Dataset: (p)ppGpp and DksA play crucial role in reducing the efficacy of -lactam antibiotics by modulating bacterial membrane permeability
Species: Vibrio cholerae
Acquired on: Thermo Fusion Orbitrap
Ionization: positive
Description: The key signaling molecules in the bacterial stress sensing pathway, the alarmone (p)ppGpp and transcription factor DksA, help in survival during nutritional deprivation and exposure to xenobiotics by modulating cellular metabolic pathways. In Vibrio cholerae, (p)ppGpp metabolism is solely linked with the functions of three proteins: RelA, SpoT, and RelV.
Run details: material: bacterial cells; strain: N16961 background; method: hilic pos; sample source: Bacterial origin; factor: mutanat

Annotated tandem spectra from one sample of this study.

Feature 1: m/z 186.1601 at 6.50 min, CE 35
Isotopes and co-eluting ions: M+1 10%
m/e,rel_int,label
52.9708,3,
58.0655,77,C3H8N+ loss of C6H12N2O
70.0655,38,C4H8N+ loss of C5H12N2O
72.0447,6,C3H6NO+ loss of C6H14N2
72.0810,10,C4H10N+ loss of C5H10N2O
84.0812,27,C5H10N+ loss of C4H10N2O
100.0762,100,C5H10NO+ loss of C4H10N2
127.1235,45,C7H15N2+ loss of C2H5NO
129.1028,28,C6H13N2O+ loss of C3H7N
143.1183,27,C7H15N2O+ loss of C2H5N
157.9022,2,
186.1606,11,C9H20N3O+ (precursor)
Identity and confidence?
Likely formula C9H19N3O ([M+H]+, ion C9H20N3O+).

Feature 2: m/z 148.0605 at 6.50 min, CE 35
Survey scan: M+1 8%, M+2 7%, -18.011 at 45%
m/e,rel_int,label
56.0498,10,C3H6N+ loss of C2H4O4
72.0250,3,
77.9602,4,
84.0448,100,C4H6NO+ loss of CH2O2 + H2O
102.0552,11,C4H8NO2+ loss of CH2O2
130.0502,11,C5H8NO3+ loss of H2O
132.0120,3,
What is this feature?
C5H9NO4, seen as [M+H]+; assigned to glutamic acid, NC(CCC(=O)O)C(=O)O. Likely class: Carboxylic acids and derivatives.
Ranked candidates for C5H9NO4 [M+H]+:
  glutamic acid, NC(CCC(=O)O)C(=O)O (0.92)
  other (0.08)

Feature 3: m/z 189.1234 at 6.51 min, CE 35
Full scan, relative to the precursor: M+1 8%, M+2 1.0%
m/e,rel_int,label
50.9063,1,
72.0448,3,C3H6NO+ loss of C5H11NO2
72.0812,100,C4H10N+ (piece *CCCCN)
73.0289,7,C3H5O2+ loss of C5H12N2O
73.0652,1,
82.0182,1,
84.0448,4,C4H6NO+ loss of C4H11NO2
86.8948,1,
89.1077,3,
94.0606,1,
98.0605,1,C5H8NO+ loss of C3H9NO2
100.0398,21,C4H6NO2+ loss of C4H11NO
101.0239,13,C4H5O3+ (piece *C(=O)CCC(=O)O)
105.8901,1,
112.0398,3,C5H6NO2+ loss of C3H11NO
125.0603,3,C7H9O2+ loss of CH8N2O
126.0919,3,C7H12NO+ loss of CH5NO2
136.0148,1,
154.0869,28,C8H12NO2+ loss of H2O + NH3
171.1135,6,
172.0975,45,C8H14NO3+ loss of NH3
179.9599,1,
189.1241,19,C8H17N2O3+ (precursor)
What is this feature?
[M+H]+ of C8H16N2O3; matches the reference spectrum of NCCCCNC(=O)CCC(=O)O.

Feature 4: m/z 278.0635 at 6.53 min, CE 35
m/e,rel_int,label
53.9670,2,
57.0703,41,C4H9+
59.0495,100,C3H7O+
69.0338,3,
71.0860,27,C5H11+
83.0860,3,
85.0287,4,
85.1017,26,C6H13+ loss of H4NO9P
86.9983,2,
98.9847,26,H4O4P+ loss of C6H13NO5
103.0759,67,C5H11O2+ loss of CH6NO7P
109.0290,14,C6H5O2+ loss of H12NO7P
121.0864,12,C5H13O3+ loss of CH4NO6P
127.0396,24,C6H7O3+ loss of H10NO6P
143.1288,2,
207.0061,3,
225.0169,4,
274.7274,2,
What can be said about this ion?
Likely formula C6H13O9P ([M+NH4]+, ion C6H17NO9P+).
Ranked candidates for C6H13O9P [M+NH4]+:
  Glucose 6-phosphate, O=P(O)(O)OCC1OC(O)C(O)C(O)C1O (0.45)
  other (0.55)

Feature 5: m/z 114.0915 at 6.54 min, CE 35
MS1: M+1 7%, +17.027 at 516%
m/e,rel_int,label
55.0545,3,C4H7+ loss of C2H5NO
60.0447,5,C2H6NO+ loss of C4H6
67.0546,1,C5H7+ loss of CH5NO
68.0499,1,C4H6N+ loss of C2H6O
69.0703,9,C5H9+ loss of CH3NO
72.0446,3,C3H6NO+ loss of C3H6
72.0812,16,C4H10N+ loss of C2H2O
79.0547,10,C6H7+ loss of H2O + NH3
95.0496,2,
96.0813,6,C6H10N+ loss of H2O
97.0651,2,C6H9O+ loss of NH3
114.0919,100,C6H12NO+ (precursor)
Annotation?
The ion is C6H12NO+.

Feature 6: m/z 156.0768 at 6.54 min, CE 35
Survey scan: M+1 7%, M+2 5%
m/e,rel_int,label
56.0497,4,C3H6N+ loss of C3H4N2O2
68.0498,1,C4H6N+ loss of C2H4N2O2
81.0450,4,C4H5N2+ (piece *Cc1cnc[nH]1)
82.0531,9,
83.0608,25,C4H7N2+ (piece *Cc1cnc[nH]1)
93.0452,19,C5H5N2+ loss of CH5NO2
95.0608,9,C5H7N2+ loss of CH3NO2
110.0718,100,C5H8N3+ histidine immonium
114.0916,1,
138.0462,1,
148.9546,1,
156.0774,14,C6H10N3O2+ (precursor)
What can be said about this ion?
Putatively histidine (C6H9N3O2, [M+H]+): NC(Cc1cnc[nH]1)C(=O)O. Compound class: Organic acids and derivatives > Carboxylic acids and derivatives.

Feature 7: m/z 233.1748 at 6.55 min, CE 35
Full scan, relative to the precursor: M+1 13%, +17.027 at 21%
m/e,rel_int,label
57.0338,100,C3H5O+ loss of C9H20O3
57.9586,7,
58.9376,8,
59.0495,37,C3H7O+ loss of C9H18O3
135.9279,7,
203.7845,8,
What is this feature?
The ion is C12H25O4+.
Ranked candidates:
  C=CCOCC(C)OCC(C)OCC(C)O as [M+H]+ (0.05)
  Tetrapropylene glycol, CC(O)COC(C)COC(C)COC(C)CO as [M+H-H2O]+ (0.05)
  other (0.90)

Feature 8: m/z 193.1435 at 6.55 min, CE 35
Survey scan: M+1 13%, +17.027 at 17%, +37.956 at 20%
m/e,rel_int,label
57.0338,7,C3H5O+ loss of C6H16O3
59.0495,100,C3H7O+ loss of C6H14O3
74.0255,4,
109.0555,4,
148.1431,4,
151.1868,4,
189.9020,4,
What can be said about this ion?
The ion is C9H21O4+.
Ranked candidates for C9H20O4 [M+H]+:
  2-[2-(2-hydroxypropoxy)propoxy]propan-1-ol, CC(O)COC(C)COC(C)CO (0.22)
  CC(CO)OCCCOCCCO (in silico) (0.04)
  2-[2-(1-hydroxypropan-2-yloxy)propoxy]propan-1-ol, CC(CO)OCC(C)OC(C)CO (0.03)
  CCOCCC(OCC)OCCO (in silico) (0.03)
  other (0.68)

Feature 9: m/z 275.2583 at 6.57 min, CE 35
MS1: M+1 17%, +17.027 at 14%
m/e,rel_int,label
57.0702,29,C4H9+
59.0495,100,C3H7O+
61.8904,1,
69.0701,4,C5H9+
71.0859,61,C5H11+
83.0858,2,
83.9265,2,
85.1016,51,C6H13+ loss of C10H22O3
99.1174,2,
117.0913,6,C6H13O2+ loss of C10H22O
120.0202,2,
121.0332,2,
142.1059,1,
182.2048,2,
214.8327,2,
224.1162,2,
What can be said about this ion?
Likely formula C16H34O3 ([M+H]+, ion C16H35O3+).
Ranked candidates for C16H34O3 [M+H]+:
  1-(1-decoxypropan-2-yloxy)propan-2-ol, CCCCCCCCCCOCC(C)OCC(C)O (0.11)
  CC(C)CCCC(C)CCOCC(C)OCC(C)O (in silico) (0.08)
  other (0.81)

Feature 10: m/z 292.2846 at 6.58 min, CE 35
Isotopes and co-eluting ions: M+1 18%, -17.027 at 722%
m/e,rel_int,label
53.9453,2,
56.9325,2,
57.0338,3,
57.0703,44,C4H9+
59.0495,100,C3H7O+
69.0701,4,
71.0860,49,C5H11+
85.1017,43,C6H13+
117.0916,15,C6H13O2+ loss of C10H25NO
135.1023,8,C6H15O3+ loss of C10H23N
139.0526,2,
141.1642,2,
246.7240,2,
Annotation?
Likely formula C16H34O3 ([M+NH4]+, ion C16H38NO3+).

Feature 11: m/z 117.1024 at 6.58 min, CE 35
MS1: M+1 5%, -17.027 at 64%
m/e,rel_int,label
58.0655,14,C3H8N+ loss of C2H5NO
72.0448,10,C3H6NO+ loss of C2H7N
72.0810,2,
100.0762,100,C5H10NO+ loss of NH3
What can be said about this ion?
Likely formula C5H12N2O ([M+H]+, ion C5H13N2O+). Likely class: Carboxylic acids and derivatives.
Ranked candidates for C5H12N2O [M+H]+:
  N-monoacetylalkane-alpha,omega-diamine, CC(=O)NCCCN (0.36)
  N-(3-aminopropyl)-N-methylformamide, CN(C=O)CCCN (0.07)
  other (0.57)

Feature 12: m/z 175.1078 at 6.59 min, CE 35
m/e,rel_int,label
52.9110,38,
81.0129,42,
100.0761,100,C5H10NO+ loss of C2H5NO2
125.0259,45,
158.0815,45,C7H12NO3+ loss of NH3
What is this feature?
Likely formula C7H14N2O3 ([M+H]+, ion C7H15N2O3+). Likely class: Carboxylic acids and derivatives.
Ranked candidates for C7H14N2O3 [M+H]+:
  Theanine, CCNC(=O)CCC(N)C(=O)O (0.05)
  2-Amino-3-morpholinopropanoic acid, NC(CN1CCOCC1)C(=O)O (0.04)
  2-(5-aminopentanoylamino)acetic acid, NCCCCC(=O)NCC(=O)O (in silico) (0.03)
  other (0.88)
